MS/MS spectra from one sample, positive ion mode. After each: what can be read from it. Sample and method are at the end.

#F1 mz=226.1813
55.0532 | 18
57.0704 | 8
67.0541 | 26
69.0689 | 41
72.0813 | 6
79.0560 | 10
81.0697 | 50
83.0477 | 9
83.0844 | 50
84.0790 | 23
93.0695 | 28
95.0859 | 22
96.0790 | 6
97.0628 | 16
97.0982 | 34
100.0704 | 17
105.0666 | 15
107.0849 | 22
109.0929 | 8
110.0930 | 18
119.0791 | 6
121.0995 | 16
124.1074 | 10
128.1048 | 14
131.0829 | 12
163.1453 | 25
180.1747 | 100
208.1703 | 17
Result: Main product ions: 180.1747 C12H22N+, 83.0844 C6H11+. The ion is C13H24NO2+. (p = 1.00). RT 1231 s.
Ranked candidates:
- 9% 13-amino-13-oxotridecanoic acid, NC(=O)CCCCCCCCCCCC(=O)O as [M+H-H2O]+ (in silico)
- 3% azacyclotetradecane-2,14-dione, O=C1CCCCCCCCCCCC(=O)N1 as [M+H]+
- 3% 12-(methylamino)-12-oxododecanoic acid, CNC(=O)CCCCCCCCCCC(=O)O as [M+H-H2O]+
- 85% something else

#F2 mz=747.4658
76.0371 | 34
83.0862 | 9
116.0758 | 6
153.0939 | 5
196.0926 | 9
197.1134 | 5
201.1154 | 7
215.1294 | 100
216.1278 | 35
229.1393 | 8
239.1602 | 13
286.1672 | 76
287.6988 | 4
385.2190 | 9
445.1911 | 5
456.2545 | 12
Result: No annotation. RT 1345 s.

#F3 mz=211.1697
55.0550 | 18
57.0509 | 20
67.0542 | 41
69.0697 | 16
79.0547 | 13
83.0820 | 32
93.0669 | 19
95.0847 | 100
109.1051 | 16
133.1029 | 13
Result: The ion is C13H23O2+. (p = 1.00). RT 1365 s.

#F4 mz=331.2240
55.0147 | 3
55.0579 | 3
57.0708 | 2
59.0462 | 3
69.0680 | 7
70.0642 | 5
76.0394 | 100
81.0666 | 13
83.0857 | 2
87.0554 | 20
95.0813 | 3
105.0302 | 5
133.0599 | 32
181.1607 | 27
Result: Ion C16H31N2O5+, likely [M+H]+ of C16H30N2O5; structure open. Likely class: Carboxylic acids and derivatives. (p = 0.97). RT 1365 s.
Ranked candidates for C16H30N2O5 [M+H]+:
- 20% CCCCCCCCCC(O)CC(=O)NCC(=O)NCC(=O)O (in silico)
- 80% something else

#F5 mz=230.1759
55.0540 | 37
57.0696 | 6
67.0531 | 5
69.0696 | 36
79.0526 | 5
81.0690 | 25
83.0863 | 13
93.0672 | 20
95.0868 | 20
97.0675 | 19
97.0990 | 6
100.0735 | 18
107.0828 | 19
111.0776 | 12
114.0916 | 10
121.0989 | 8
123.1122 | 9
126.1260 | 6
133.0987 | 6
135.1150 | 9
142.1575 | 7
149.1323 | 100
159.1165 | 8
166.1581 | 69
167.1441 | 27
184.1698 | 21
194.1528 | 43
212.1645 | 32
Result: Level 3: related to the [M+H]+ ion of Dodecanedioic acid, O=C(O)CCCCCCCCCCC(=O)O, with +HN -O (-0.9840 Da). (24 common, 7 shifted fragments) Likely C12H23NO3, observed as [M+H]+. Most simply O replaced by NH (such as acid to amide), position undetermined. The link is tentative. RT 1070 s.

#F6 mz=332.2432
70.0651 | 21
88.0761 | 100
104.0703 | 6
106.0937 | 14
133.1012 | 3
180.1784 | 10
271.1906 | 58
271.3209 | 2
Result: Fragment formulas: 271.1906 C15H27O4+, 104.0703 C4H10NO2+, 88.0761 C4H10NO+, 70.0651 C4H8N+. Ion C17H34NO5+, likely [M+H]+ of C17H33NO5; structure open. (p = 0.95). RT 1164 s.
Ranked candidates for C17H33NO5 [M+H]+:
- 21% O=C(O)CCCCCCCCCCCC(=O)OCCNCCO (in silico)
- 79% something else

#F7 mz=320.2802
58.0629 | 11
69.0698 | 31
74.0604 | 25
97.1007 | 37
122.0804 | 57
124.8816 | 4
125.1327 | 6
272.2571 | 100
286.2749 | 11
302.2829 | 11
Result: The ion is C17H38NO4+. (p = 0.97). RT 1232 s.
Ranked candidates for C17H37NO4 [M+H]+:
- 4% [O-][N+](CCO)(CCO)CCCCCCCCCCCCCO (in silico)
- 3% CCCCCCCCCCCC(O)C[N+]([O-])(CCO)CCO (in silico)
- 3% CCCCCCCCCCC(O)CC[N+]([O-])(CCO)CCO (in silico)
- 90% something else

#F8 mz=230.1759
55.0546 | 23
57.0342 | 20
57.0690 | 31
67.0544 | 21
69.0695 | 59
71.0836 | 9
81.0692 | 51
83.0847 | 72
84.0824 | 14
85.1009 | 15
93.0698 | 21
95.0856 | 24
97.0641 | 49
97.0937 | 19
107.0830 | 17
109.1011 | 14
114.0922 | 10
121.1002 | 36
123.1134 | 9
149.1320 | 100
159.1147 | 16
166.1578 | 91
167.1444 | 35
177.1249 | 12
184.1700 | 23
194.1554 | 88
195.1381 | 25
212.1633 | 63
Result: Ion C12H24NO3+, likely [M+H]+ of C12H23NO3; structure open. Likely class: Fatty Acyls. (p = 0.98). RT 1069 s.
Ranked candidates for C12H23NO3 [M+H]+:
- 20% 12-amino-12-oxododecanoic acid, NC(=O)CCCCCCCCCCC(=O)O (in silico)
- 80% something else

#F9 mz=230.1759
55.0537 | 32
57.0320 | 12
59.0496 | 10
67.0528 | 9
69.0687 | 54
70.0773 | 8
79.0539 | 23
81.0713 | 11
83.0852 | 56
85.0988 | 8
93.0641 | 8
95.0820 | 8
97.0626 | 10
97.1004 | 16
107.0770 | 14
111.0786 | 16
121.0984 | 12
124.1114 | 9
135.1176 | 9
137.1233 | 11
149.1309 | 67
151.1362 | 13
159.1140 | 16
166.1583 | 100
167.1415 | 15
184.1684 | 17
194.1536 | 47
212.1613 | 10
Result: Peaks explained: 194.1536 C12H20NO+, 166.1583 C11H20N+, 83.0852 C6H11+, 79.0539 C6H7+, 69.0687 C5H9+, 55.0537 C4H7+. Ion C12H24NO3+, likely [M+H]+ of C12H23NO3; structure open. Likely class: Fatty Acyls. (p = 0.96). RT 1057 s.
Ranked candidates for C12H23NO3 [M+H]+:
- 20% 12-amino-12-oxododecanoic acid, NC(=O)CCCCCCCCCCC(=O)O (in silico)
- 80% something else

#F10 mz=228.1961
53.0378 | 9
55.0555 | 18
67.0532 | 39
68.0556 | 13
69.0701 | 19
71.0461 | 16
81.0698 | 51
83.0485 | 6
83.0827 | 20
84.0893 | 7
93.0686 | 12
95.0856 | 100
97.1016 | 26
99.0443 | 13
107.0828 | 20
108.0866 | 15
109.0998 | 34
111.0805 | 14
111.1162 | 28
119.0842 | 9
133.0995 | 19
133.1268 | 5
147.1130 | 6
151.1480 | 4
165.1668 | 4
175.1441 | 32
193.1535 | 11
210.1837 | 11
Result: Main product ions: 109.0998 C8H13+, 95.0856 C7H11+, 81.0698 C6H9+, 67.0532 C5H7+. The ion is C13H26NO2+. (p = 1.00). RT 1376 s.

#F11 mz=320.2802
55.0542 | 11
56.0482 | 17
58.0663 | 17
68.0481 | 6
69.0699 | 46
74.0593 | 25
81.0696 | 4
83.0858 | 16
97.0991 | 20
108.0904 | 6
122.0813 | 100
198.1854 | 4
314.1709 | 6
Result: The ion is C17H38NO4+. (p = 0.97). RT 1334 s.

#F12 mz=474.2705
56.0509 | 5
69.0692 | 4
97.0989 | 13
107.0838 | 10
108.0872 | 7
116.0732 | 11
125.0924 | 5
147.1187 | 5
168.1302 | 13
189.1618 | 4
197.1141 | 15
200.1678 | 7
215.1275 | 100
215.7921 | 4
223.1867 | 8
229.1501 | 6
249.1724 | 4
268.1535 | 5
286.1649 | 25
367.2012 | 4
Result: Unknown. RT 1338 s.

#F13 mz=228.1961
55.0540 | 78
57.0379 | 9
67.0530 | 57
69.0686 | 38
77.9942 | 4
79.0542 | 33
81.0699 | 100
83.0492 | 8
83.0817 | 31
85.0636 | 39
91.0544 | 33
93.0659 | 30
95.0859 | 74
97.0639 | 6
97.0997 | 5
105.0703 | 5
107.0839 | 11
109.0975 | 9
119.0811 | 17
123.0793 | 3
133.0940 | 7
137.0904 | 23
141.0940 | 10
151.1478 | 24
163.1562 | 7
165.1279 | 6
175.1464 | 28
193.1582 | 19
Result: The ion is C13H26NO2+. (p = 1.00). RT 1322 s.

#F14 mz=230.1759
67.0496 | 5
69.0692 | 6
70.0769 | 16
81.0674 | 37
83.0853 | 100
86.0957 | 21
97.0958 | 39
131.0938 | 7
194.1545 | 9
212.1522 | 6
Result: Peaks explained: 194.1545 C12H20NO+, 86.0957 C5H12N+, 83.0853 C6H11+. The ion is C12H24NO3+. (p = 0.95). RT 1043 s.

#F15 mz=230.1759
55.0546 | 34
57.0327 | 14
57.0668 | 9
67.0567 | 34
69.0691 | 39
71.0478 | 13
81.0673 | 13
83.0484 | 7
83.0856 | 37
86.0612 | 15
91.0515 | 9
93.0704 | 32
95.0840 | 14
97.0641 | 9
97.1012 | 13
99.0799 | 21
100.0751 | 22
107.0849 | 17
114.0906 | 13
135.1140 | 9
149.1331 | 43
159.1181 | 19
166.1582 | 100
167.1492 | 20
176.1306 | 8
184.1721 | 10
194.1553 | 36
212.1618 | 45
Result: Ion C12H24NO3+, likely [M+H]+ of C12H23NO3; structure open. Likely class: Fatty Acyls. (p = 0.99). RT 1058 s.
Ranked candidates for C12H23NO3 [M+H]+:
- 19% 12-amino-12-oxododecanoic acid, NC(=O)CCCCCCCCCCC(=O)O (in silico)
- 81% something else

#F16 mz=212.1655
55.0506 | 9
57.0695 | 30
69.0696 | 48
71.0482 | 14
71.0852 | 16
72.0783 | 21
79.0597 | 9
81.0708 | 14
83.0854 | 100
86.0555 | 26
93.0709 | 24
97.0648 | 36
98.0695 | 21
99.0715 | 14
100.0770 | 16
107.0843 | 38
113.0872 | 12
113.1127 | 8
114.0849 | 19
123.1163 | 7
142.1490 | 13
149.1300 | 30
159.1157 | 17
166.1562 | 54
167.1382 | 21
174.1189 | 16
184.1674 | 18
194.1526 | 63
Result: Peaks explained: 194.1526 C12H20NO+, 107.0843 C8H11+, 83.0854 C6H11+, 69.0696 C5H9+. The ion is C12H22NO2+. (p = 1.00). RT 1084 s.

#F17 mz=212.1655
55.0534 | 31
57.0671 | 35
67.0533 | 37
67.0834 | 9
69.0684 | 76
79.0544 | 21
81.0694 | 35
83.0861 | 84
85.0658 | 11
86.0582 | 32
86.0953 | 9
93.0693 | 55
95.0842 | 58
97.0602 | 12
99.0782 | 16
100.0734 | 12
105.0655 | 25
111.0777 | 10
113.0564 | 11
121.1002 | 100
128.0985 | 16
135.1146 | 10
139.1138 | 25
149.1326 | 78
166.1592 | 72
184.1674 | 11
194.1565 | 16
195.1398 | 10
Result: The ion is C12H22NO2+. (p = 1.00). RT 1083 s.
Ranked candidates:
- 16% azacyclotridecane-2,13-dione, O=C1CCCCCCCCCCC(=O)N1 as [M+H]+
- 9% 12-amino-12-oxododecanoic acid, NC(=O)CCCCCCCCCCC(=O)O as [M+H-H2O]+ (in silico)
- 75% something else

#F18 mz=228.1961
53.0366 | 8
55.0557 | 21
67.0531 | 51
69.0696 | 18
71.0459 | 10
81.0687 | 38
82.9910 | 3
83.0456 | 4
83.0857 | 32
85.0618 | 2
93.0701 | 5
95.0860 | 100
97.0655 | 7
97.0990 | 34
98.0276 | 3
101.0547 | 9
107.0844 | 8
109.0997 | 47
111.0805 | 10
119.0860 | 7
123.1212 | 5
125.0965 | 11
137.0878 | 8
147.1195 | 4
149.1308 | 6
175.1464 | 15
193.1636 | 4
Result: Fragment formulas: 95.0860 C7H11+, 67.0531 C5H7+. The ion is C13H26NO2+. (p = 1.00). RT 1335 s.

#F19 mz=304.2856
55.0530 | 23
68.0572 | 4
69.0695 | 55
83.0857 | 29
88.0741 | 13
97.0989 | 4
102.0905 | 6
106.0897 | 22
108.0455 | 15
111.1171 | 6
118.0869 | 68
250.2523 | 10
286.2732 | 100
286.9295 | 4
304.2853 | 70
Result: Ion C17H38NO3+, likely [M+H]+ of C17H37NO3; structure open. Likely class: Organonitrogen compounds. (p = 0.84). RT 1244 s.
Ranked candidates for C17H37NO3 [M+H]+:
- 10% CCCCCCCCCCCC(O)CN(CCO)CCO (in silico)
- 90% something else

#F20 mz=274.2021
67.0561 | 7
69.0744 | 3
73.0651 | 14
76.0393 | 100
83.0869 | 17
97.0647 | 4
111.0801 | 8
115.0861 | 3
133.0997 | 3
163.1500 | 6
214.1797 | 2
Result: Main product ions: 111.0801 C7H11O+, 97.0647 C6H9O+, 76.0393 C2H6NO2+, 73.0651 C4H9O+. Ion C14H28NO4+, likely [M+H]+ of C14H27NO4; structure open. Likely class: Carboxylic acids and derivatives. (p = 0.95). RT 1363 s.

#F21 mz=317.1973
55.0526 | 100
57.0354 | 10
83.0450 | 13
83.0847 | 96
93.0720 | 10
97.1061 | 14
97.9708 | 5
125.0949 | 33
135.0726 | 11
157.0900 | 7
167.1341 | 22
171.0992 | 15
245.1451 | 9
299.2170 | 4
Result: Not annotated. RT 1360 s.

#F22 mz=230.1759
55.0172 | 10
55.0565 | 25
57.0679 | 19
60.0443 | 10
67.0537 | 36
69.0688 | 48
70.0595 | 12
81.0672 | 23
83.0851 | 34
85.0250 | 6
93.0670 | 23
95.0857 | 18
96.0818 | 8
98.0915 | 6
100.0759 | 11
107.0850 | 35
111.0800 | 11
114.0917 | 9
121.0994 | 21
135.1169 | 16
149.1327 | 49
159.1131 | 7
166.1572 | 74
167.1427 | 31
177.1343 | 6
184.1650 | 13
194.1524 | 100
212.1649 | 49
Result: Ion C12H24NO3+, likely [M+H]+ of C12H23NO3; structure open. Likely class: Fatty Acyls. (p = 0.98). RT 1084 s.
Ranked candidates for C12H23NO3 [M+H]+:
- 20% 12-amino-12-oxododecanoic acid, NC(=O)CCCCCCCCCCC(=O)O (in silico)
- 80% something else

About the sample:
MS platform: 6530A Q-TOF LC/MS
Study design: Untargeted metabolomics of Vibrio cholerae grown as planktonic cells or biofilm and exposed to a sublethal dose of silver nanoparticles or left unexposed. The design has four groups (growth mode by AgNP exposure) to test whether the metabolic response depends on growth mode.
Run type: pooled QC
Title: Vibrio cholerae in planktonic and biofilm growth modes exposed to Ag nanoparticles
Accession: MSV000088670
